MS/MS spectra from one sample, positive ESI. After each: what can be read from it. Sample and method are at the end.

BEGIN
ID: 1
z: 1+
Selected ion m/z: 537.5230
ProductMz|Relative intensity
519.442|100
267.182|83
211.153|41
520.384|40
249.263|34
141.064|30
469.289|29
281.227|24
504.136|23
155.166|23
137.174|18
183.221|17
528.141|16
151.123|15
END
Not annotated. tR 1843 s.

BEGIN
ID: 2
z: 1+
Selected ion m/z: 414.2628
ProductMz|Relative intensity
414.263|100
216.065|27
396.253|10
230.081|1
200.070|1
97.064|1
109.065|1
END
Likely formula C25H35NO4 ([M+H]+, ion C25H36NO4+). (p = 0.99). tR 1850 s.
Chance of each structure for C25H35NO4 [M+H]+: CCC(C)CC(C)CCC1CCCC(c2c(O)c(-c3ccc(O)cc3)c[nH]c2=O)O1, p=21% | CCC(C)CC(C)CCC1CCCC(c2c(O)c(-c3ccccc3)cn(O)c2=O)O1 (in silico), p=4% | other, p=75%

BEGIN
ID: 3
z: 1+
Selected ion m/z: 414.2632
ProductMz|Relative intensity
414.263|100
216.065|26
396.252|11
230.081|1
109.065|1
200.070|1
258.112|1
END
Likely formula C25H35NO4 ([M+H]+, ion C25H36NO4+). (p = 0.99). tR 1975 s.
Chance of each structure for C25H35NO4 [M+H]+: CCC(C)CC(C)CCC1CCCC(c2c(O)c(-c3ccc(O)cc3)c[nH]c2=O)O1, p=21% | CCC(C)CC(C)CCC1CCCC(c2c(O)c(-c3ccccc3)cn(O)c2=O)O1 (in silico), p=4% | other, p=75%

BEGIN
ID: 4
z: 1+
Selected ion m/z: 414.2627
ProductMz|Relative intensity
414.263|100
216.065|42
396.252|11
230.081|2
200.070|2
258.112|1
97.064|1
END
Likely formula C25H35NO4 ([M+H]+, ion C25H36NO4+). (p = 0.99). tR 1832 s.
Chance of each structure for C25H35NO4 [M+H]+: CCC(C)CC(C)CCC1CCCC(c2c(O)c(-c3ccc(O)cc3)c[nH]c2=O)O1, p=21% | CCC(C)CC(C)CCC1CCCC(c2c(O)c(-c3ccccc3)cn(O)c2=O)O1 (in silico), p=4% | other, p=75%

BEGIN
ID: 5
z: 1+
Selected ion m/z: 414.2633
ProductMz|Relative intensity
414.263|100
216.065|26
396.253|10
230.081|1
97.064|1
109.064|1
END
Likely formula C25H35NO4 ([M+H]+, ion C25H36NO4+). (p = 0.99). tR 1869 s.
Chance of each structure for C25H35NO4 [M+H]+: CCC(C)CC(C)CCC1CCCC(c2c(O)c(-c3ccc(O)cc3)c[nH]c2=O)O1, p=21% | CCC(C)CC(C)CCC1CCCC(c2c(O)c(-c3ccccc3)cn(O)c2=O)O1 (in silico), p=4% | other, p=75%

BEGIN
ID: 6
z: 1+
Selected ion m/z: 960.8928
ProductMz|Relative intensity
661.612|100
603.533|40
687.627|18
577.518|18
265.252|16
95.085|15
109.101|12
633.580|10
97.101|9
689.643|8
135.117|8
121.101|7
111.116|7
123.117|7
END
Lipid: TG 58:2 (C61H114O6, [M+NH4]+). tR 1837 s.

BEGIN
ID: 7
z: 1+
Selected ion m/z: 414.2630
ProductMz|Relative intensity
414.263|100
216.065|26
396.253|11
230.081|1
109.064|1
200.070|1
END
Likely formula C25H35NO4 ([M+H]+, ion C25H36NO4+). (p = 0.99). tR 1929 s.
Chance of each structure for C25H35NO4 [M+H]+: CCC(C)CC(C)CCC1CCCC(c2c(O)c(-c3ccc(O)cc3)c[nH]c2=O)O1, p=21% | CCC(C)CC(C)CCC1CCCC(c2c(O)c(-c3ccccc3)cn(O)c2=O)O1 (in silico), p=4% | other, p=75%

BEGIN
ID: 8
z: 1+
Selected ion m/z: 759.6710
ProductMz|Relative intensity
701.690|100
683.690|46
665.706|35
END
No annotation. tR 1852 s.

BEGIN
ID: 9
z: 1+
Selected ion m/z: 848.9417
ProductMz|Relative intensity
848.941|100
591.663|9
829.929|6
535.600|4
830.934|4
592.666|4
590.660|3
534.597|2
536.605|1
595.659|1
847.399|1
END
Unknown. tR 1913 s.

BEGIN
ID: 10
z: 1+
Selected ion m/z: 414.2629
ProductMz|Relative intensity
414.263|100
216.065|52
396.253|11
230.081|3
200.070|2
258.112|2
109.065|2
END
Likely formula C25H35NO4 ([M+H]+, ion C25H36NO4+). (p = 0.99). tR 1920 s.
Chance of each structure for C25H35NO4 [M+H]+: CCC(C)CC(C)CCC1CCCC(c2c(O)c(-c3ccc(O)cc3)c[nH]c2=O)O1, p=21% | CCC(C)CC(C)CCC1CCCC(c2c(O)c(-c3ccccc3)cn(O)c2=O)O1 (in silico), p=4% | other, p=75%

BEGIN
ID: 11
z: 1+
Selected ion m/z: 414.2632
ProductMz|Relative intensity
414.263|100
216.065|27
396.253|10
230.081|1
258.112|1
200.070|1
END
Likely formula C25H35NO4 ([M+H]+, ion C25H36NO4+). (p = 0.99). tR 1939 s.
Chance of each structure for C25H35NO4 [M+H]+: CCC(C)CC(C)CCC1CCCC(c2c(O)c(-c3ccc(O)cc3)c[nH]c2=O)O1, p=21% | CCC(C)CC(C)CCC1CCCC(c2c(O)c(-c3ccccc3)cn(O)c2=O)O1 (in silico), p=4% | other, p=75%

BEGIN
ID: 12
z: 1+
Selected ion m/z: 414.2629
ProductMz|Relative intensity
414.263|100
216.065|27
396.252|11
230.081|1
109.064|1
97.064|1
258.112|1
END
Likely formula C25H35NO4 ([M+H]+, ion C25H36NO4+). (p = 0.99). tR 1860 s.
Chance of each structure for C25H35NO4 [M+H]+: CCC(C)CC(C)CCC1CCCC(c2c(O)c(-c3ccc(O)cc3)c[nH]c2=O)O1, p=21% | CCC(C)CC(C)CCC1CCCC(c2c(O)c(-c3ccccc3)cn(O)c2=O)O1 (in silico), p=4% | other, p=75%

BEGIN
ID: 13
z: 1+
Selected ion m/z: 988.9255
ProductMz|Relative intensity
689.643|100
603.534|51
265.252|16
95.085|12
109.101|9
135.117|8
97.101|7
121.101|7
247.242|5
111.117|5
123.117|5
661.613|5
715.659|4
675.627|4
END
Lipid: TG 60:2 (C63H118O6, [M+NH4]+). tR 1897 s.

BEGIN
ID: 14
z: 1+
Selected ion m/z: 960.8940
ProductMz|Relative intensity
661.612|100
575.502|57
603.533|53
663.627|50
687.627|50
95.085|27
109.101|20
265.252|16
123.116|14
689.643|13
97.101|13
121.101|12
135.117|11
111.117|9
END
Level 3: TG 58:2 | C61H114O6 | [M+NH4]+. tR 1846 s.

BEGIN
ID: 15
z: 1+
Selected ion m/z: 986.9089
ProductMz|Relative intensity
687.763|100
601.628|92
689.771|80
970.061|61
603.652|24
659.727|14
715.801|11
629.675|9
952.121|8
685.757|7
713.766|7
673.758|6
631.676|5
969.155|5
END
Ion formula C63H120NO6+; adduct and structure open. Likely class: Glycerolipids. (p = 0.97). tR 1843 s.

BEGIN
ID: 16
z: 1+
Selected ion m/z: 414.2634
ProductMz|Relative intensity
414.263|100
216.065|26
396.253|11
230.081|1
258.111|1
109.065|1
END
Likely formula C25H35NO4 ([M+H]+, ion C25H36NO4+). (p = 0.99). tR 1950 s.
Chance of each structure for C25H35NO4 [M+H]+: CCC(C)CC(C)CCC1CCCC(c2c(O)c(-c3ccc(O)cc3)c[nH]c2=O)O1, p=21% | CCC(C)CC(C)CCC1CCCC(c2c(O)c(-c3ccccc3)cn(O)c2=O)O1 (in silico), p=4% | other, p=75%

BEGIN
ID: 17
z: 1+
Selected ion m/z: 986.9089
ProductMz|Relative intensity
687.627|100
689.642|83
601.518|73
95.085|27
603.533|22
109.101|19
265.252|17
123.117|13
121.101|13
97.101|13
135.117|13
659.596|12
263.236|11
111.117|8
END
triacylglycerol; TG 60:3; C63H116O6; [M+NH4]+. Sum composition; the individual chains are not resolved. tR 1842 s.

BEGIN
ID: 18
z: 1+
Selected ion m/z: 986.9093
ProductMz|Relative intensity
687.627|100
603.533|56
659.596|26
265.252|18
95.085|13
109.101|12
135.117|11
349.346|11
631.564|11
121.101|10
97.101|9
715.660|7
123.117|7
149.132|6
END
triacylglycerol; TG 60:3; C63H116O6; [M+NH4]+. Only the total of carbons and double bonds is known. tR 1833 s.

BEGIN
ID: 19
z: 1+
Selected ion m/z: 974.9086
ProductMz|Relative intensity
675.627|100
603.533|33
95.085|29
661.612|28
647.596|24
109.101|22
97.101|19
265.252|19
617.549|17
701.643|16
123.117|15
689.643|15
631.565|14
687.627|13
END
triacylglycerol; TG 59:2; C62H116O6; [M+NH4]+. Only the total of carbons and double bonds is known. tR 1860 s.

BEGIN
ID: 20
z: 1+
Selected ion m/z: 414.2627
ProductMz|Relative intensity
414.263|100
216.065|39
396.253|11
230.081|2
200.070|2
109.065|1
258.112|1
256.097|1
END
Likely formula C25H35NO4 ([M+H]+, ion C25H36NO4+). (p = 0.99). tR 1841 s.
Chance of each structure for C25H35NO4 [M+H]+: CCC(C)CC(C)CCC1CCCC(c2c(O)c(-c3ccc(O)cc3)c[nH]c2=O)O1, p=21% | CCC(C)CC(C)CCC1CCCC(c2c(O)c(-c3ccccc3)cn(O)c2=O)O1 (in silico), p=4% | other, p=75%

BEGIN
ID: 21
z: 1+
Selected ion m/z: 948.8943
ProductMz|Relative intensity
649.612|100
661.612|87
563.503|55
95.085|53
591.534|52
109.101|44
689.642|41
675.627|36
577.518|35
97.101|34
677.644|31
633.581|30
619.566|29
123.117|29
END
[M+NH4]+ of TG 57:1, C60H114O6 (rule-based lipid annotation). tR 1857 s.

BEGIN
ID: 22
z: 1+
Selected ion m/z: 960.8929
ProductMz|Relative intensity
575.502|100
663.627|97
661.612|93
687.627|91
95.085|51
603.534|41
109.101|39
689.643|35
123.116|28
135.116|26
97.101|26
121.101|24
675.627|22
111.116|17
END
Lipid: TG 58:2 (C61H114O6, [M+NH4]+). Only the total of carbons and double bonds is known. tR 1858 s.

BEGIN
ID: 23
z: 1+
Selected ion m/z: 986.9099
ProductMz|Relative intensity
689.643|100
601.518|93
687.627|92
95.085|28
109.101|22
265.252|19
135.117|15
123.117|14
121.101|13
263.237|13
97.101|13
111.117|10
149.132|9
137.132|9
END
Level 3: TG 60:3 | C63H116O6 | [M+NH4]+. Only the total of carbons and double bonds is known. tR 1852 s.

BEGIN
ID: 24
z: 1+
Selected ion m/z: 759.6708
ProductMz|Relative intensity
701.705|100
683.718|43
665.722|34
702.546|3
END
Unknown. tR 1986 s.

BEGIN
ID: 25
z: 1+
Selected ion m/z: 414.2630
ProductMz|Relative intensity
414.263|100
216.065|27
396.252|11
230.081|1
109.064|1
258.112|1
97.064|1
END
Likely formula C25H35NO4 ([M+H]+, ion C25H36NO4+). (p = 0.99). tR 1879 s.
Chance of each structure for C25H35NO4 [M+H]+: CCC(C)CC(C)CCC1CCCC(c2c(O)c(-c3ccc(O)cc3)c[nH]c2=O)O1, p=21% | CCC(C)CC(C)CCC1CCCC(c2c(O)c(-c3ccccc3)cn(O)c2=O)O1 (in silico), p=4% | other, p=75%

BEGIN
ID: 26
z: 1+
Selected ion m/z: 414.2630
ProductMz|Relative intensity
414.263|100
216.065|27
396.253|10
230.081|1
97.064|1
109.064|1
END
Likely formula C25H35NO4 ([M+H]+, ion C25H36NO4+). (p = 0.99). tR 1911 s.
Chance of each structure for C25H35NO4 [M+H]+: CCC(C)CC(C)CCC1CCCC(c2c(O)c(-c3ccc(O)cc3)c[nH]c2=O)O1, p=21% | CCC(C)CC(C)CCC1CCCC(c2c(O)c(-c3ccccc3)cn(O)c2=O)O1 (in silico), p=4% | other, p=75%

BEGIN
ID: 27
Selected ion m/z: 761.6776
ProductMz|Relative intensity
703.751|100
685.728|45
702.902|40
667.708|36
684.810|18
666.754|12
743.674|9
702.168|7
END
Unassigned. tR 1947 s.

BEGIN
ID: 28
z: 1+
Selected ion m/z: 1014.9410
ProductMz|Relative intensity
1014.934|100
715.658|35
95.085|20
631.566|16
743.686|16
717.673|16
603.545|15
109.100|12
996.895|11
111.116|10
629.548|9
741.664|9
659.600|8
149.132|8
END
Ion formula C65H124NO6+; adduct and structure open. Likely class: Glycerolipids. (p = 0.98). tR 1893 s.

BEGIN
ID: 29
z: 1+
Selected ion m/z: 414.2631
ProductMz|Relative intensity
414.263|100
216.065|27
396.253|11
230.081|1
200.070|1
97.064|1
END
Likely formula C25H35NO4 ([M+H]+, ion C25H36NO4+). (p = 0.99). tR 1900 s.
Chance of each structure for C25H35NO4 [M+H]+: CCC(C)CC(C)CCC1CCCC(c2c(O)c(-c3ccc(O)cc3)c[nH]c2=O)O1, p=21% | CCC(C)CC(C)CCC1CCCC(c2c(O)c(-c3ccccc3)cn(O)c2=O)O1 (in silico), p=4% | other, p=75%

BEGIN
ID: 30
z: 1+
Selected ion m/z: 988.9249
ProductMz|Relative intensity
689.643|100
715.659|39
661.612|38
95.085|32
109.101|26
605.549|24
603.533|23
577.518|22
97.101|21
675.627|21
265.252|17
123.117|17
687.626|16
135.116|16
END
[M+NH4]+ of TG 60:2, C63H118O6 (rule-based lipid annotation). Only the total of carbons and double bonds is known. tR 1887 s.

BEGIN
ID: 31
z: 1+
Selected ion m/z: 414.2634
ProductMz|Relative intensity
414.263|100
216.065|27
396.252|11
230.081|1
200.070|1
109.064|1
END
Likely formula C25H35NO4 ([M+H]+, ion C25H36NO4+). (p = 0.99). tR 1963 s.
Chance of each structure for C25H35NO4 [M+H]+: CCC(C)CC(C)CCC1CCCC(c2c(O)c(-c3ccc(O)cc3)c[nH]c2=O)O1, p=21% | CCC(C)CC(C)CCC1CCCC(c2c(O)c(-c3ccccc3)cn(O)c2=O)O1 (in silico), p=4% | other, p=75%

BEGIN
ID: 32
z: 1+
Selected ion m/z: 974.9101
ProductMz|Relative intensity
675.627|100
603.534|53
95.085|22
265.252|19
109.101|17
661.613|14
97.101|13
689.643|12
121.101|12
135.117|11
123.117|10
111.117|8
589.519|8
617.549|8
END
Level 3: TG 59:2 | C62H116O6 | [M+NH4]+. Only the total of carbons and double bonds is known. tR 1870 s.

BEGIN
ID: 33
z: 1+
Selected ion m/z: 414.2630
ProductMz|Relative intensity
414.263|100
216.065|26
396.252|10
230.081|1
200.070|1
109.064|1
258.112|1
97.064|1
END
Likely formula C25H35NO4 ([M+H]+, ion C25H36NO4+). (p = 0.99). tR 1823 s.
Chance of each structure for C25H35NO4 [M+H]+: CCC(C)CC(C)CCC1CCCC(c2c(O)c(-c3ccc(O)cc3)c[nH]c2=O)O1, p=21% | CCC(C)CC(C)CCC1CCCC(c2c(O)c(-c3ccccc3)cn(O)c2=O)O1 (in silico), p=4% | other, p=75%

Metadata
Source given for the study: soil microbial community
Acquired on: LTQ Orbitrap Velos Pro
Preparation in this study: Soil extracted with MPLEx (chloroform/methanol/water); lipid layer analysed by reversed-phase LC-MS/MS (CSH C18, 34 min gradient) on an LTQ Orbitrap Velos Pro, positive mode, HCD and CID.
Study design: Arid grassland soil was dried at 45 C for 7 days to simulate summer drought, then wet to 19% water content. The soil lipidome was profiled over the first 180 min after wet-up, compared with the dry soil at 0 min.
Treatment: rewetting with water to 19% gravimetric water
Material: arid grassland soil
Method: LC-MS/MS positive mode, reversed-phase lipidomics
Time: 20 min after wet-up
Study: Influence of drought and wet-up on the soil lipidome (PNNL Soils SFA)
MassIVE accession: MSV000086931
